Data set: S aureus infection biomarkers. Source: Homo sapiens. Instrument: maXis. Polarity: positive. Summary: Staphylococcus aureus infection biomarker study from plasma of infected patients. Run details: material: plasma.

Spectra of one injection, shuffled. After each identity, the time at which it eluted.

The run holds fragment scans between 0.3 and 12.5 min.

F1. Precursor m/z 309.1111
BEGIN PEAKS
121.027:12 "C7H5O2+"
129.069:4
131.048:5 "C9H7O+"
147.079:6 "C10H11O+"
155.084:11 "C12H11+"
163.038:65 "C9H7O3+"
164.041:6
173.022:9
183.079:18 "C13H11O+"
191.033:25 "C10H7O4+"
223.074:12 "C15H11O2+ (C4H6O2 lost)"
233.057:4 "C16H9O2+ (C3H8O2 lost)"
251.069:100 "C16H11O3+ (C3H6O lost)"
252.072:19
END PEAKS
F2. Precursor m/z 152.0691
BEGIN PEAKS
80.049:3
92.049:20 "C6H6N+ (C2H4O2 lost)"
93.032:21 "C6H5O+ from *c1ccc(O)cc1"
93.055:15
94.033:2
97.029:2
108.045:2
109.050:24
110.058:100 "C6H8NO+ (C2H2O lost)"
111.042:12 "C6H7O2+ (C2H3N lost)"
111.061:13
121.036:4
134.057:5
152.068:4 "C8H10NO2+ precursor"
END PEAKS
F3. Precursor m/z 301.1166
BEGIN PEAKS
159.043:53 "C10H7O2+"
177.054:58 "C10H9O3+"
198.078:20
207.064:100 "C11H11O4+ (C5H6N2 lost)"
210.089:14 "C14H12NO+ (C2H5NO3 lost)"
211.085:18 "C13H11N2O+ (C3H6O3 lost)"
212.094:34
213.101:41 "C13H13N2O+ (C3H4O3 lost)"
226.070:27
227.115:30 "C14H15N2O+ (C2H2O3 lost)"
240.089:28
241.096:84 "C14H13N2O2+ (C2H4O2 lost)"
255.112:26 "C15H15N2O2+ (CH2O2 lost)"
299.136:15
END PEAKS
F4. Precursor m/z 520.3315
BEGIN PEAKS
87.042:7 "C4H7O2+"
89.058:25 "C4H9O2+"
117.090:3
133.084:100 "C6H13O3+"
134.093:7
175.093:3
177.111:43 "C8H17O4+"
178.118:6
221.139:9
239.151:3
265.163:6
309.194:5
503.306:26 "C22H47O12+ (NH3 lost)"
504.301:4
END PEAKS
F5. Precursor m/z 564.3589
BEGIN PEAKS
89.057:21
117.090:8 "C6H13O2+"
133.083:100 "C6H13O3+"
134.086:14
177.111:50 "C8H17O4+"
178.110:7
221.134:12
222.141:5
239.146:6
265.162:7 "C12H25O6+"
268.044:10
270.061:4
547.328:12
564.361:6 "C24H54NO13+ precursor"
END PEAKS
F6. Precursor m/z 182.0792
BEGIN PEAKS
91.052:100 "C7H7+ (C2H5NO3 lost)"
92.059:11
95.048:23 "C6H7O+ (C3H5NO2 lost)"
96.050:5
103.052:9
107.048:26 "C7H7O+ (C2H5NO2 lost)"
109.061:4
118.061:11
119.047:61 "C8H7O+ (CH5NO2 lost)"
120.051:7
123.042:34 "C7H7O2+ (C2H5NO lost)"
136.074:58 "C8H10NO+ (CH2O2 lost)"
137.077:7
147.042:5
END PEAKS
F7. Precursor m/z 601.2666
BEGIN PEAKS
224.105:12 "C15H14NO+"
225.099:16
227.118:13 "C14H15N2O+"
241.135:10 "C8H21N2O6+"
255.112:86 "C15H15N2O2+"
256.115:22
257.127:13 "C15H17N2O2+"
283.105:24 "C16H15N2O3+"
285.122:44 "C16H17N2O3+"
299.138:32
300.144:23
301.117:100
301.152:50
302.121:21
END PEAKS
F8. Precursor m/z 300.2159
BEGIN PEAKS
100.074:35 "C5H10NO+"
128.069:100 "C6H10NO2+"
129.072:6
142.084:77 "C7H12NO2+"
143.089:4
149.016:2
171.105:2
188.091:22 "C8H14NO4+"
207.073:3
211.122:5
212.130:7
223.098:3
225.094:4
254.209:5 "C15H28NO2+ (CH2O2 lost)"
END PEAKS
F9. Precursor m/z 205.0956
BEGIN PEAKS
91.052:9 "C7H7+"
115.052:27 "C9H7+ (C2H6N2O2 lost)"
117.056:19
118.064:100 "C8H8N+ from *c1c[nH]c2ccccc12"
119.067:11
130.064:20 "C9H8N+ indolylmethyl (quinolinium)"
132.079:30 "C9H10N+ from *Cc1c[nH]c2ccccc12"
142.064:26 "C10H8N+ (CH5NO2 lost)"
143.071:51
144.078:31 "C10H10N+ (CH3NO2 lost)"
146.058:49 "C9H8NO+ (C2H5NO lost)"
159.090:11 "C10H11N2+ tryptophan immonium"
170.059:18 "C11H8NO+ (H2O + NH3 lost)"
188.069:7 "C11H10NO2+ (NH3 lost)"
END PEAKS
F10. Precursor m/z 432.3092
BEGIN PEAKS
121.100:35 "C9H13+"
135.115:33 "C10H15+"
147.115:45 "C11H15+"
158.080:38 "C7H12NO3+"
161.130:44 "C12H17+"
177.127:33 "C12H17O+"
187.146:34 "C14H19+"
189.165:32 "C14H21+"
201.163:100 "C15H21+"
213.158:31
215.178:84 "C16H23+"
321.256:63 "C24H33+"
339.268:77 "C24H35O+ (C2H7NO3 lost)"
414.300:62 "C26H40NO3+ (H2O lost)"
END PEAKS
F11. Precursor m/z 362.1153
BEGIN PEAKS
120.079:76 "C8H10N+"
136.074:54 "C8H10NO+"
149.069:96 "C8H9N2O+"
150.089:100 "C9H12NO+"
151.097:48
166.084:46 "C9H12NO2+"
167.025:12
168.100:92 "C9H14NO2+"
195.021:71
214.052:16 "C9H12NO3S+"
268.108:23
283.131:27
298.154:49 "C17H20N3O2+ (O2S lost)"
362.115:19 "C17H20N3O4S+ precursor"
END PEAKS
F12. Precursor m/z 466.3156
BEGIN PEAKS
158.081:37 "C7H12NO3+ from *C(C)CCC(=O)NCC(=O)O"
159.114:21 "C12H15+"
199.148:39 "C15H19+"
209.130:40 "C16H17+"
211.149:24
213.163:39 "C16H21+"
225.162:22 "C17H21+"
227.143:53 "C16H19O+"
227.178:30 "C17H23+"
319.242:57
337.252:100
338.253:19
412.284:94 "C26H38NO3+ (3 H2O lost)"
413.290:29
END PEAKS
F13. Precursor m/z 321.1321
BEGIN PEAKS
91.055:4
103.048:3
131.046:2
145.064:2
159.044:47 "C10H7O2+"
160.045:5
177.053:33 "C10H9O3+"
178.056:7
180.075:2
195.061:8 "C10H11O4+ from *c1c(O)c2c(c(C)c1OC)COC2=O"
207.063:100 "C11H11O4+ from *Cc1c(O)c2c(c(C)c1OC)COC2=O"
208.066:13
215.107:2 "C14H15O2+"
233.015:2
END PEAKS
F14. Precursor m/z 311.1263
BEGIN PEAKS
91.054:6 "C7H7+"
105.068:10 "C8H9+"
107.047:11 "C7H7O+"
121.026:13 "C7H5O2+"
163.038:9 "C9H7O3+"
175.038:100 "C10H7O3+"
176.041:11
183.080:8 "C13H11O+"
189.054:18 "C11H9O3+"
191.033:11 "C10H7O4+"
215.068:8 "C13H11O3+ (C6H8O lost)"
223.075:6 "C15H11O2+ (C4H8O2 lost)"
251.069:55 "C16H11O3+ (C3H8O lost)"
252.073:10
END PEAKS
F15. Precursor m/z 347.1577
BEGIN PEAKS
115.037:20 "C5H7O3+"
146.096:27 "C10H12N+"
148.073:21 "C9H10NO+"
149.076:19
162.087:21
174.088:48 "C11H12NO+"
187.125:17
188.105:20 "C12H14NO+"
191.080:70 "C10H11N2O2+"
215.115:100 "C13H15N2O+"
216.104:20
227.118:18 "C14H15N2O+"
231.112:23 "C13H15N2O2+"
269.128:22 "C16H17N2O2+ (C2H6O3 lost)"
END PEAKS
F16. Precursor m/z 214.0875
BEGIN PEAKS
108.079:10 "C7H10N+"
110.058:71 "C6H8NO+"
111.042:7 "C6H7O2+"
111.063:9
121.039:3
121.087:17
122.092:6
136.074:100 "C8H10NO+ (C2H6OS lost)"
137.078:16
150.091:16 "C9H12NO+ (CH4OS lost)"
151.098:17
152.069:33 "C8H10NO2+ (C2H6S lost)"
153.073:10
208.029:5
END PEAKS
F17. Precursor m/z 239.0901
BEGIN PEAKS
91.054:8 "C7H7+"
133.065:16 "C9H9O+"
134.067:8
147.042:14 "C9H7O2+ (C3H8O3 lost)"
147.079:29 "C10H11O+ (C2H4O4 lost)"
148.085:13
161.060:18 "C10H9O2+ (C2H6O3 lost)"
165.053:31 "C9H9O3+ (C3H6O2 lost)"
175.074:20 "C11H11O2+ (CH2O2 + H2O lost)"
178.060:14
179.068:77 "C10H11O3+ (C2H4O2 lost)"
180.072:16
193.083:100 "C11H13O3+ (CH2O2 lost)"
194.087:12
END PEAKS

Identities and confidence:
F1 (309.1111): C19H17O4+; most likely C19H16O4 as [M+H]+. No structure assigned. tR 317 s.
F2 (152.0691): Acetaminophen, CC(=O)Nc1ccc(O)cc1; C8H9NO2, [M+H]+. No standard was run. tR 41 s.
Chance of each structure for C8H9NO2 [M+H]+: Acetaminophen, CC(=O)Nc1ccc(O)cc1 (95%); none of these (5%)
F3 (301.1166): The ion is C16H17N2O4+. (p = 0.99). tR 234 s.
F4 (520.3315): [M+NH4]+ of C22H46O12. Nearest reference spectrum undecaethylene glycol, OCCOCCOCCOCCOCCOCCOCCOCCOCCOCCOCCO; the fit is partial, so an isomer is as likely. tR 191 s.
F5 (564.3589): Level 3: C24H50O13 | [M+NH4]+ | dodecaethylene glycol or isomer | O(CCOCCOCCO)CCOCCOCCOCCOCCOCCOCCOCCOCCO. tR 197 s.
F6 (182.0792): Neutral formula C9H11NO3 ([M+H]+); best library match Tyrosine, SMILES NC(Cc1ccc(O)cc1)C(=O)O. Could also be 3-Hydroxyphenylalanine (NC(Cc1cccc(O)c1)C(=O)O). tR 20 s.
F7 (601.2666): C33H37N4O7+; most likely C33H36N4O7 as [M+H]+. No structure assigned. tR 227 s.
F8 (300.2159): C16H30NO4+; most likely C16H29NO4 as [M+H]+. No structure assigned. Likely class: Carboxylic acids and derivatives. tR 270 s.
Chance of each structure for C16H29NO4 [M+H]+: 4-(2-ethylhexoxy)-4-oxo-2-pyrrolidin-1-ylbutanoic acid, CCCCC(CC)COC(=O)CC(C(=O)O)N1CCCC1 (22%); CCCCC(CC)COC(=O)CCN1CCCC1C(=O)O (in silico) (8%); none of these (70%)
F9 (205.0956): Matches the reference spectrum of Tryptophan. Formula C11H12N2O2, ion [M+H]+, structure NC(Cc1c[nH]c2ccccc12)C(=O)O. Class: Organoheterocyclic compounds > Indoles and derivatives. tR 52 s.
F10 (432.3092): The ion is C26H42NO4+. Likely class: Steroids and steroid derivatives. tR 318 s.
F11 (362.1153): C17H19N3O4S, [M+H]+: Omeprazole sulfone or an isomer (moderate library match). c12cc(OC)ccc1[nH]c(S(=O)(=O)Cc1ncc(C)c(OC)c1C)n2. Class: Organoheterocyclic compounds > Benzimidazoles. tR 231 s.
F12 (466.3156): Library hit: glycocholic acid; C26H43NO6; [M+H]+; OC(=O)CNC(=O)CCC(C)C1CCC2C3C(O)CC4CC(O)CCC4(C)C3CC(O)C12C. Compound class: Steroids and steroid derivatives. tR 286 s.
F13 (321.1321): Putatively mycophenolic acid (C17H20O6, [M+H]+): COc1c(C)c2c(c(O)c1CC=C(C)CCC(=O)O)C(=O)OC2. Belongs to Organoheterocyclic compounds > Isocoumarans. tR 198 s.
F14 (311.1263): The ion is C19H19O4+. Likely class: Coumarins and derivatives. tR 302 s.
F15 (347.1577): The ion is C18H23N2O5+. (p = 0.91). tR 253 s.
F16 (214.0875): C10H16NO2S+; most likely C10H15NO2S as [M+H]+. No structure assigned. Likely class: Pyridines and derivatives. (p = 0.93). tR 43 s.
Chance of each structure for C10H15NO2S [M+H]+: 4-methoxy-3,5-dimethyl-2-(methylsulfinylmethyl)pyridine, COc1c(C)cnc(CS(C)=O)c1C (36%); none of these (64%)
F17 (239.0901): C12H15O5+; most likely C12H14O5 as [M+H]+. No structure assigned. tR 195 s.
Chance of each structure for C12H14O5 [M+H]+: 3-carboxy-4-methyl-5-propylene-2-furanpropanoic acid, CC=Cc1oc(CCC(=O)O)c(C(=O)O)c1C (40%); 3,4-dimethyl-5-carboxyethyl-2-furanacrylic acid, Cc1c(C=CC(=O)O)oc(CCC(=O)O)c1C (5%); none of these (55%)
